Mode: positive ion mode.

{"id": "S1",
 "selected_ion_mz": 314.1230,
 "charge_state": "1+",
 "ms2": [[152.0704, 100.0, "C8H10NO2+"], [314.1227, 20.6, "C14H20NO7+ precursor"], [107.0494, 19.2, "C7H7O+"], [106.0654, 11.9, "C7H8N+"], [135.0439, 10.6, "C8H7O2+"], [134.0599, 9.8, "C8H8NO+"], [296.1125, 9.8, "C14H18NO6+ loss of H2O"], [79.0548, 6.5, "C6H7+"], [194.0813, 5.1, "C10H12NO3+"], [85.0289, 4.7, "C4H5O2+"], [91.0546, 2.0]]}
The ion is C14H20NO7+. (p = 1.00). CE 27.5.

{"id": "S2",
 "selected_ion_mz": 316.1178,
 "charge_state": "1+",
 "ms2": [[238.0859, 100.0, "C15H12NO2+ loss of C2H6O3"], [298.1070, 81.0, "C17H16NO4+ loss of H2O"], [220.0755, 80.6, "C15H10NO+ loss of C2H8O4"], [192.0806, 60.9, "C14H10N+"], [194.0962, 48.3, "C14H12N+"], [193.0883, 31.9, "C14H11N+•"], [178.0648, 24.6, "C13H8N+"], [180.0806, 21.9, "C13H10N+"], [132.0443, 17.2, "C8H6NO+"], [166.0944, 16.9], [280.0962, 14.7, "C17H14NO3+ loss of 2 H2O"], [138.0993, 14.4], [222.0909, 13.1, "C15H12NO+ loss of C2H6O4"], [252.1018, 10.6, "C16H14NO2+ loss of CH2O2 + H2O"], [137.0960, 10.4, "C9H13O+"], [196.0755, 10.4, "C13H10NO+"], [168.0806, 9.2, "C12H10N+"], [109.1014, 8.7, "C8H13+"], [165.0909, 8.6, "C10H13O2+"], [67.0550, 8.4, "C5H7+"], [266.0806, 8.3, "C16H12NO3+ loss of CH6O2"], [210.0912, 7.9, "C14H12NO+"], [316.1181, 7.0, "C17H18NO5+ precursor"], [79.0548, 6.7, "C6H7+"], [165.0699, 6.6, "C13H9+"], [69.0343, 5.8, "C4H5O+"], [110.1048, 5.7], [221.0809, 5.6], [239.0910, 5.5], [81.0705, 5.1, "C6H9+"], [123.0439, 4.8, "C7H7O2+"], [97.0287, 4.7, "C5H5O2+"], [95.0495, 4.0, "C6H7O+"], [270.1124, 3.9], [95.0859, 3.8], [299.1104, 3.8]]}
Likely formula C17H17NO5 ([M+H]+, ion C17H18NO5+). (p = 0.93). CE 27.5.

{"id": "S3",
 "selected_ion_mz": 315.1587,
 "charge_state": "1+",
 "ms2": [[175.0388, 100.0, "C10H7O3+"], [205.0494, 50.3, "C11H9O4+"], [147.0439, 16.3, "C9H7O2+"], [315.1584, 13.9, "C19H23O4+ precursor"], [191.0337, 11.8, "C10H7O4+"], [91.0546, 9.4, "C7H7+"], [297.1480, 8.1, "C19H21O3+ loss of H2O"], [190.0259, 7.9], [245.1172, 7.9, "C15H17O3+ loss of C4H6O"], [219.0649, 5.8, "C12H11O4+ loss of C7H12"], [162.0311, 5.4], [189.0543, 4.5, "C11H9O3+"], [109.1013, 4.4, "C8H13+"], [119.0493, 3.8], [176.0420, 3.8], [123.1172, 3.5], [98.9757, 2.6], [121.0649, 2.6], [131.0489, 2.4], [206.0510, 2.4], [217.0851, 2.4], [81.0703, 2.1], [116.9861, 2.1], [71.0497, 2.0], [163.0386, 2.0]]}
Likely formula C19H22O4 ([M+H]+, ion C19H23O4+). (p = 0.70). CE 27.5.

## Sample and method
Organism listed for the study: Clematis chinensis
MS platform: Q Exactive
Project: Reference metabolome of Clematis chinensis, several tissues, redundant spectra removed
